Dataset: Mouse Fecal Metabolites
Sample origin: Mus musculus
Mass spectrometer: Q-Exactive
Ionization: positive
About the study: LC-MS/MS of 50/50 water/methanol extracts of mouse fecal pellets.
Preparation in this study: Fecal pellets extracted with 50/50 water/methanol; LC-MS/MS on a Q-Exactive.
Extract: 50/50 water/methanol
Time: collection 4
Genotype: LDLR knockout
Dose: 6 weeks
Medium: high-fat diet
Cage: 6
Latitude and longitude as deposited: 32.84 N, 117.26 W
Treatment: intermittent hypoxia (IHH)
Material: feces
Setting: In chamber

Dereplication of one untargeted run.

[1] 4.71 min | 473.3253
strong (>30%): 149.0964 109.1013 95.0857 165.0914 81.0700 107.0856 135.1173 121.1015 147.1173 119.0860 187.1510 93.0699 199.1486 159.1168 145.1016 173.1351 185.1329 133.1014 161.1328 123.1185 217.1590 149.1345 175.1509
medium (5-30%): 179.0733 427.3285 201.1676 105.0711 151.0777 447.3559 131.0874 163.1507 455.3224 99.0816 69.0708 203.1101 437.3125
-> Ion C29H45O5+, likely [M+H]+ of C29H44O5; structure open.
Fragment ions: 217.1590 C15H21O+; 199.1486 C15H19+; 185.1329 C14H17+; 165.0914 C10H13O2+; 161.1328 C12H17+; 159.1168 C12H15+; 149.0964 C10H13O+; 147.1173 C11H15+; 145.1016 C11H13+; 135.1173 C10H15+; 133.1014 C10H13+; 121.1015 C9H13+; 119.0860 C9H11+; 109.1013 C8H13+; 107.0856 C8H11+; 105.0711 C8H9+; 99.0816 C6H11O+; 95.0857 C7H11+; 93.0699 C7H9+; 81.0700 C6H9+; 69.0708 C5H9+

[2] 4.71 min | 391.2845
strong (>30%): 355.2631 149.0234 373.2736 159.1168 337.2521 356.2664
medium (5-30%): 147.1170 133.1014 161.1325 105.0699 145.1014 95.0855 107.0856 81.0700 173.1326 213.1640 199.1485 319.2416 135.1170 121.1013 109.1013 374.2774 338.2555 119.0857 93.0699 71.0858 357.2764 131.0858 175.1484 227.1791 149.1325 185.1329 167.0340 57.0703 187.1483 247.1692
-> Ion formula C24H39O4+; adduct and structure open. Class: Steroids and steroid derivatives.
Fragment ions: 373.2736 C24H37O3+; 355.2631 C24H35O2+; 337.2521 C24H33O+; 319.2416 C24H31+; 247.1692 C16H23O2+; 227.1791 C17H23+; 213.1640 C16H21+; 199.1485 C15H19+; 187.1483 C14H19+; 185.1329 C14H17+; 175.1484 C13H19+; 173.1326 C13H17+; 167.0340 C8H7O4+; 161.1325 C12H17+; 159.1168 C12H15+; 149.1325 C11H17+; 149.0234 C8H5O3+; 147.1170 C11H15+; 145.1014 C11H13+; 135.1170 C10H15+; 133.1014 C10H13+; 131.0858 C10H11+; 121.1013 C9H13+; 119.0857 C9H11+; 109.1013 C8H13+; 107.0856 C8H11+; 105.0699 C8H9+; 95.0855 C7H11+; 93.0699 C7H9+; 81.0700 C6H9+; 71.0858 C5H11+; 57.0703 C4H9+

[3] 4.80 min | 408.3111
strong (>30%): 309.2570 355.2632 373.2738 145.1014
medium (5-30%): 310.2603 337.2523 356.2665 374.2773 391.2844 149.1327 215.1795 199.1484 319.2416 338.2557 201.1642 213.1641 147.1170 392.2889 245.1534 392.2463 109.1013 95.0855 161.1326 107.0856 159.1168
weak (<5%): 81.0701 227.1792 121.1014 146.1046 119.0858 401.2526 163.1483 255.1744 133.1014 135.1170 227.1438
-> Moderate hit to 12-Ketolithocholic acid, C(CC(=O)O)C(C)C1CCC2C3CCC4CC(O)CCC4(C)C3CC(=O)C12C; C24H38O4 as [M+NH4]+. The formula is firmer than the structure. Compound class: Lipids and lipid-like molecules / Steroids and steroid derivatives.
Fragment ions: 391.2844 C24H39O4+; 373.2738 C24H37O3+; 355.2632 C24H35O2+; 337.2523 C24H33O+; 309.2570 C23H33+; 215.1795 C16H23+; 213.1641 C16H21+; 201.1642 C15H21+; 199.1484 C15H19+; 163.1483 C12H19+; 161.1326 C12H17+; 159.1168 C12H15+; 149.1327 C11H17+; 147.1170 C11H15+; 145.1014 C11H13+; 135.1170 C10H15+; 133.1014 C10H13+; 121.1014 C9H13+; 119.0858 C9H11+; 109.1013 C8H13+; 107.0856 C8H11+; 95.0855 C7H11+; 81.0701 C6H9+

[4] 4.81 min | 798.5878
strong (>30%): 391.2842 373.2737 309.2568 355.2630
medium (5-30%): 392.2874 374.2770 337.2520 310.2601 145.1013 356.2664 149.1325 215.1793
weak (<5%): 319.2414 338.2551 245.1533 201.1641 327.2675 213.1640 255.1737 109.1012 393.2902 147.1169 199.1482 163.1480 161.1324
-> Ion formula C48H80NO8+; adduct and structure open. Another ion of the same compound would help confirm this.
Fragment ions: 391.2842 C24H39O4+; 373.2737 C24H37O3+; 355.2630 C24H35O2+; 337.2520 C24H33O+; 319.2414 C24H31+; 309.2568 C23H33+; 215.1793 C16H23+; 149.1325 C11H17+; 145.1013 C11H13+

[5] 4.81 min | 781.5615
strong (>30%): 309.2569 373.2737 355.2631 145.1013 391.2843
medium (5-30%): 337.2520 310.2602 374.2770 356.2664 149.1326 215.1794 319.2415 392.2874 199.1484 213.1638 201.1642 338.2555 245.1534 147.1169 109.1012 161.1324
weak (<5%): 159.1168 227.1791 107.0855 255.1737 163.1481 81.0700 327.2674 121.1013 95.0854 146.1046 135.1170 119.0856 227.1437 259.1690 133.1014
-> Ion formula C48H77O8+; adduct and structure open. Class: Steroids and steroid derivatives.
Fragment ions: 391.2843 C24H39O4+; 373.2737 C24H37O3+; 355.2631 C24H35O2+; 337.2520 C24H33O+; 319.2415 C24H31+; 309.2569 C23H33+; 255.1737 C18H23O+; 245.1534 C16H21O2+; 227.1791 C17H23+; 215.1794 C16H23+; 213.1638 C16H21+; 201.1642 C15H21+; 199.1484 C15H19+; 161.1324 C12H17+; 159.1168 C12H15+; 149.1326 C11H17+; 147.1169 C11H15+; 145.1013 C11H13+; 109.1012 C8H13+; 107.0855 C8H11+

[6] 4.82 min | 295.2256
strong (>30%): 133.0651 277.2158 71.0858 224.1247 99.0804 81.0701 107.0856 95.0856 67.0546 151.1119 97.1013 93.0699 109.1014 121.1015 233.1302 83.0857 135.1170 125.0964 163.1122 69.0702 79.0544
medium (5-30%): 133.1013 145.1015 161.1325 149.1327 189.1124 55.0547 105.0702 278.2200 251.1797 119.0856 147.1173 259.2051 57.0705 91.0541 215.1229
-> Ion formula C18H31O3+; adduct and structure open. Class: Fatty Acyls.
Fragment ions: 277.2158 C18H29O2+; 259.2051 C18H27O+; 163.1122 C11H15O+; 161.1325 C12H17+; 151.1119 C10H15O+; 149.1327 C11H17+; 147.1173 C11H15+; 145.1015 C11H13+; 135.1170 C10H15+; 133.1013 C10H13+; 133.0651 C9H9O+; 125.0964 C8H13O+; 121.1015 C9H13+; 119.0856 C9H11+; 109.1014 C8H13+; 107.0856 C8H11+; 105.0702 C8H9+; 99.0804 C6H11O+; 97.1013 C7H13+; 95.0856 C7H11+; 93.0699 C7H9+; 91.0541 C7H7+; 83.0857 C6H11+; 81.0701 C6H9+; 79.0544 C6H7+; 71.0858 C5H11+; 69.0702 C5H9+; 67.0546 C5H7+; 57.0705 C4H9+; 55.0547 C4H7+

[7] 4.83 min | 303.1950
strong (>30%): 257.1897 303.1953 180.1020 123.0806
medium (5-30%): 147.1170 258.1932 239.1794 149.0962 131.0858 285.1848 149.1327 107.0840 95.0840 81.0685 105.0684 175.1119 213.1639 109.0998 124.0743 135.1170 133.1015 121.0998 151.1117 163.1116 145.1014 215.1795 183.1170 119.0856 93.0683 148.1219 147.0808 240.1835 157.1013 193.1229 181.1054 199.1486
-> Ion C19H27O3+, likely [M+H]+ of C19H26O3; structure open.
Fragment ions: 303.1953 precursor; 285.1848 C19H25O2+; 257.1897 C18H25O+; 239.1794 C18H23+; 215.1795 C16H23+; 213.1639 C16H21+; 199.1486 C15H19+; 193.1229 C12H17O2+; 183.1170 C14H15+; 175.1119 C12H15O+; 163.1116 C11H15O+; 157.1013 C12H13+; 151.1117 C10H15O+; 149.1327 C11H17+; 149.0962 C10H13O+; 147.1170 C11H15+; 147.0808 C10H11O+; 145.1014 C11H13+; 135.1170 C10H15+; 133.1015 C10H13+; 131.0858 C10H11+; 123.0806 C8H11O+; 119.0856 C9H11+
Structure candidates for C19H26O3 [M+H]+, most likely first: CC12CCCC3(OC1=O)C2CCC12CC(=O)C(CCC13C)C2 0.13; CC12CCCC3(COC1=O)C1CCC4CC1(CCC23)CC4=O 0.11; not listed 0.76

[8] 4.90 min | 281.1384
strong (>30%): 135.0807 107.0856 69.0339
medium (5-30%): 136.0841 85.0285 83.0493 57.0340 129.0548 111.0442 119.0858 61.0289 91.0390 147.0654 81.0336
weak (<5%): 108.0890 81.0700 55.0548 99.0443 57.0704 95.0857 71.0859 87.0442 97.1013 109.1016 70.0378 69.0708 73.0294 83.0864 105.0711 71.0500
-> Ion formula C15H21O5+; adduct and structure open.
Fragment ions: 147.0654 C6H11O4+; 135.0807 C9H11O+; 129.0548 C6H9O3+; 119.0858 C9H11+; 111.0442 C6H7O2+; 107.0856 C8H11+; 91.0390 C3H7O3+; 85.0285 C4H5O2+; 83.0493 C5H7O+; 81.0336 C5H5O+; 69.0339 C4H5O+; 61.0289 C2H5O2+; 57.0340 C3H5O+
Structure candidates for C15H22O6 [M+H-H2O]+, most likely first: Cc1ccc(C2OC(CO)C(O)C(C(O)CO)O2)cc1C 0.27; Cc1ccc(C2OCC(O)C(C(O)C(O)CO)O2)cc1C 0.09; Cc1ccc(C2OCC(O)C(C(O)C(O)CO)O2)c(C)c1 0.07; not listed 0.57

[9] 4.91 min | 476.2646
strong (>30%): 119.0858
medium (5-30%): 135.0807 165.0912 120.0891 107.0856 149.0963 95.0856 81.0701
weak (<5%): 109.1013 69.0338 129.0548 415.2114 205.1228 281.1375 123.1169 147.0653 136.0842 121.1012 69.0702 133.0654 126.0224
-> Unknown.

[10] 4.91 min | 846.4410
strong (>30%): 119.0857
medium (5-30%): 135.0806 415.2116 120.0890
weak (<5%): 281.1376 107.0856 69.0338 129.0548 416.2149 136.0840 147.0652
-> Not annotated.

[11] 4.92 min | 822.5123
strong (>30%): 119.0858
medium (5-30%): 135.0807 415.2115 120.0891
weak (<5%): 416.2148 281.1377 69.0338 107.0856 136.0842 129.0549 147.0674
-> Unassigned.

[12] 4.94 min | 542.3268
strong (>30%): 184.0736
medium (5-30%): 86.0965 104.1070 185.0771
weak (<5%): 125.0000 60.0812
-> LPC 20:5, C28H48NO7P, [M+H]+; lysophosphatidylcholine by its class-specific fragments.
Fragment ions: 184.0736 C5H15NO4P+; 125.0000 C2H6O4P+; 104.1070 C5H14NO+; 86.0965 C5H12N+

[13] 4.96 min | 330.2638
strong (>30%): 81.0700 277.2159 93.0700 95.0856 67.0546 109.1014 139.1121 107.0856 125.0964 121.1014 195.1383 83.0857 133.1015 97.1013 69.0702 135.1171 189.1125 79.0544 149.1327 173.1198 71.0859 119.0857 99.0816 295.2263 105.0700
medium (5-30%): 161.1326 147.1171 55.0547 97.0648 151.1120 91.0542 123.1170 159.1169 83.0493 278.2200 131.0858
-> Ion formula C18H36NO4+; adduct and structure open.
Fragment ions: 295.2263 C18H31O3+; 277.2159 C18H29O2+; 189.1125 C9H17O4+; 173.1198 C12H15N+•; 161.1326 C12H17+; 159.1169 C12H15+; 151.1120 C10H15O+; 149.1327 C11H17+; 147.1171 C11H15+; 139.1121 C9H15O+; 135.1171 C10H15+; 133.1015 C10H13+; 131.0858 C10H11+; 125.0964 C8H13O+; 123.1170 C9H15+; 121.1014 C9H13+; 119.0857 C9H11+; 109.1014 C8H13+; 107.0856 C8H11+; 105.0700 C8H9+; 99.0816 C6H11O+; 97.1013 C7H13+; 97.0648 C6H9O+; 95.0856 C7H11+; 93.0700 C7H9+; 91.0542 C7H7+; 83.0857 C6H11+; 83.0493 C5H7O+; 81.0700 C6H9+; 79.0544 C6H7+; 71.0859 C5H11+; 69.0702 C5H9+; 67.0546 C5H7+; 55.0547 C4H7+

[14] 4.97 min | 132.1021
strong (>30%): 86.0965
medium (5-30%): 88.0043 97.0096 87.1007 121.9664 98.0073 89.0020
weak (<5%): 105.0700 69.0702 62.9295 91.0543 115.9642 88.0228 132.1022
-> Ion C6H14NO2+, likely [M+H]+ of C6H13NO2; structure open. Class: Carboxylic acids and derivatives.
Fragment ions: 132.1022 precursor; 86.0965 C5H12N+; 69.0702 C5H9+
Structure candidates for C6H13NO2 [M+H]+, most likely first: Leucine, CC(C)CC(N)C(=O)O 0.13; Isoleucine, CCC(C)C(N)C(=O)O 0.06; Norleucine, CCCCC(N)C(=O)O 0.04; not listed 0.77

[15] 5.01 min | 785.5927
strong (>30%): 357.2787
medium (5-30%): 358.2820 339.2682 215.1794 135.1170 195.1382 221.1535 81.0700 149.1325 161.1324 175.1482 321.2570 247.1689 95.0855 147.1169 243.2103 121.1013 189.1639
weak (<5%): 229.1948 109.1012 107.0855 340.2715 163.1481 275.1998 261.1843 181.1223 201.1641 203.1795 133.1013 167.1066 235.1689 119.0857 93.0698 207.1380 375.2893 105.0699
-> Ion formula C48H81O8+; adduct and structure open. Class: Steroids and steroid derivatives.
Fragment ions: 357.2787 C24H37O2+; 339.2682 C24H35O+; 321.2570 C24H33+; 247.1689 C16H23O2+; 243.2103 C18H27+; 229.1948 C17H25+; 221.1535 C14H21O2+; 215.1794 C16H23+; 195.1382 C12H19O2+; 189.1639 C14H21+; 175.1482 C13H19+; 163.1481 C12H19+; 161.1324 C12H17+; 149.1325 C11H17+; 147.1169 C11H15+; 135.1170 C10H15+; 121.1013 C9H13+; 109.1012 C8H13+; 107.0855 C8H11+; 95.0855 C7H11+; 81.0700 C6H9+
Structure candidates for C24H40O4 [2M+H]+, most likely first: ChenoDeoxyCholic acid, CC(CCC(=O)O)C1CCC2C3C(O)CC4CC(O)CCC4(C)C3CCC12C 0.22; Deoxycholic acid, CC(CCC(=O)O)C1CCC2C3CCC4CC(O)CCC4(C)C3CC(O)C12C 0.19; Hyodeoxycholic acid, CC(CCC(=O)O)C1CCC2C3CC(O)C4CC(O)CCC4(C)C3CCC12C 0.13; CC(CCC(=O)O)C1CCC2C3CCC4CC(O)CCC4(C)C3C(O)CC12C 0.08; 1beta,3alpha-Dihydroxy-5beta-cholan-24-oic Acid, CC(CCC(=O)O)C1CCC2C3CCC4CC(O)CC(O)C4(C)C3CCC12C 0.07; not listed 0.31

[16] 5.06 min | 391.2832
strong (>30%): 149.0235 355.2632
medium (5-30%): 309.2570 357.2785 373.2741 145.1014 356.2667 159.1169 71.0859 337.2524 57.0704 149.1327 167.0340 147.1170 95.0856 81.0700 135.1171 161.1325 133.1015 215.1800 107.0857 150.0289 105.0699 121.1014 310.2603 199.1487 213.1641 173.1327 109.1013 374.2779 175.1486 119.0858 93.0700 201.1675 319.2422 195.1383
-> Ion formula C24H39O4+; adduct and structure open. Class: Steroids and steroid derivatives.
Fragment ions: 373.2741 C24H37O3+; 355.2632 C24H35O2+; 337.2524 C24H33O+; 319.2422 C24H31+; 309.2570 C23H33+; 215.1800 C16H23+; 213.1641 C16H21+; 199.1487 C15H19+; 195.1383 C12H19O2+; 175.1486 C13H19+; 173.1327 C13H17+; 167.0340 C8H7O4+; 161.1325 C12H17+; 159.1169 C12H15+; 149.1327 C11H17+; 149.0235 C8H5O3+; 147.1170 C11H15+; 145.1014 C11H13+; 135.1171 C10H15+; 133.1015 C10H13+; 121.1014 C9H13+; 119.0858 C9H11+; 109.1013 C8H13+; 107.0857 C8H11+; 105.0699 C8H9+; 95.0856 C7H11+; 93.0700 C7H9+; 81.0700 C6H9+; 71.0859 C5H11+; 57.0704 C4H9+

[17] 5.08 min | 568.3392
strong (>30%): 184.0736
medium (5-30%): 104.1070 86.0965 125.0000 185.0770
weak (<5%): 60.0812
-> lysophosphatidylcholine; LPC 22:6; C30H50NO7P; [M+H]+. The chain is known only by its carbons and double bonds.
Fragment ions: 184.0736 C5H15NO4P+; 125.0000 C2H6O4P+; 104.1070 C5H14NO+; 86.0965 C5H12N+

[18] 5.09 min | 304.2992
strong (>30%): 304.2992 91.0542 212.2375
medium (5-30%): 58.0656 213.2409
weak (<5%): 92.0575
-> [M]+ of C21H38N: Benzododecinium, CCCCCCCCCCCC[N+](C)(C)Cc1ccccc1, or an isomer much like it. Class: Benzene and substituted derivatives.
Fragment ions: 304.2992 precursor; 212.2375 C14H30N+; 91.0542 C7H7+; 58.0656 C3H8N+
Structure candidates for C21H38N [M]+, most likely first: Benzododecinium, CCCCCCCCCCCC[N+](C)(C)Cc1ccccc1 0.96; not listed 0.04
